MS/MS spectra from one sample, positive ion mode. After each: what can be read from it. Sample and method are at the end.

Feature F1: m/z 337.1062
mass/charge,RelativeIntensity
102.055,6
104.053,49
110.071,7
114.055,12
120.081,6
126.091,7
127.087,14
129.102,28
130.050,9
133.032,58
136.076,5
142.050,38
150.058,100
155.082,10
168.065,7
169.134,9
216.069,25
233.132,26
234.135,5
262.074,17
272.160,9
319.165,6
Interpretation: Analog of gamma-Glutamylmethionine (CSCCC(NC(=O)CCC(N)C(=O)O)C(=O)O); mass difference +58.0055, +C2H2O2. Likely C12H20N2O7S, observed as [M+H]+. The link is tentative. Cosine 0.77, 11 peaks. RT = 38 s.
Fragment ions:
  102.055: C4H8NO2+
  104.053: C4H10NS+
  114.055: C5H8NO2+
  130.050: C5H8NO3+
  133.032: C5H9O2S+
  142.050: C6H8NO3+
  150.058: C5H12NO2S+
  168.065: C8H10NO3+
  216.069: C9H14NO3S+
  262.074: C10H16NO5S+

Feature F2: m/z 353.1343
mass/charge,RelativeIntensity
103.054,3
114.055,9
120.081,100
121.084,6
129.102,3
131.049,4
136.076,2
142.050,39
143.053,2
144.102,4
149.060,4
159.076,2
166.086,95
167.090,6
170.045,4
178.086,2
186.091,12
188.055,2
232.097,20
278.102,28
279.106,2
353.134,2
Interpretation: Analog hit: Glutamylphenylalanine | NC(CCC(=O)NC(Cc1ccccc1)C(=O)O)C(=O)O | [M+H]+ | delta +58.0055 | +C2H2O2. Formula C16H20N2O7, [M+H]+. Treat the relationship as a lead only. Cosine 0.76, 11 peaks. RT = 98 s.
Fragment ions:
  103.054: C8H7+
  114.055: C5H8NO2+
  120.081: C8H10N+
  131.049: C9H7O+
  142.050: C6H8NO3+
  149.060: C9H9O2+
  166.086: C9H12NO2+
  178.086: C10H12NO2+
  186.091: C12H12NO+
  188.055: C7H10NO5+
  232.097: C13H14NO3+
  278.102: C14H16NO5+
  353.134: precursor

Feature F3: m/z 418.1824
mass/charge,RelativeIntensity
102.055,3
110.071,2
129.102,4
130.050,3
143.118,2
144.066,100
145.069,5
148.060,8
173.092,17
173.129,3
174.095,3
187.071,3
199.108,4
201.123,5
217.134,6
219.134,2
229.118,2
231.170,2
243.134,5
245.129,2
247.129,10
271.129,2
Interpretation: Ion C17H28N3O9+, likely [M+H]+ of C17H27N3O9; structure open. (p = 0.94). RT = 122 s.
Fragment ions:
  144.066: C6H10NO3+
  148.060: C5H10NO4+
  173.092: C7H13N2O3+
  201.123: C9H17N2O3+
  217.134: C13H17N2O+
  243.134: C11H19N2O4+
  247.129: C10H19N2O5+

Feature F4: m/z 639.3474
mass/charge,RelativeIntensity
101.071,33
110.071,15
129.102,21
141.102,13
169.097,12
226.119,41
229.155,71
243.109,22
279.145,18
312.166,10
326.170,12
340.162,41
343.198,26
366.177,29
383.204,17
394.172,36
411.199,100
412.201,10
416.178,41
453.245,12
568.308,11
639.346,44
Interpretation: Ion C28H47N8O9+, likely [M+H]+ of C28H46N8O9; structure open. (p = 0.97). RT = 133 s.
Fragment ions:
  101.071: C4H9N2O+
  110.071: C5H8N3+
  141.102: C7H13N2O+
  169.097: C8H13N2O2+
  226.119: C10H16N3O3+
  229.155: C11H21N2O3+
  243.109: C9H15N4O4+
  279.145: C13H19N4O3+
  394.172: C17H24N5O6+
  411.199: C17H27N6O6+
  416.178: C16H26N5O8+
  453.245: C20H33N6O6+
  568.308: C25H42N7O8+
  639.346: precursor

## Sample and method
Sample origin: Mycolicibacterium sp. BK556
Instrument: Q Exactive
Medium: R2A
Material: culture supernatant
Method: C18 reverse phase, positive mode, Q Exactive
Strain: Mycolicibacterium sp. BK556
Extract: methanol-water (1:1)
Study: Populus trees 153 microbial isolates
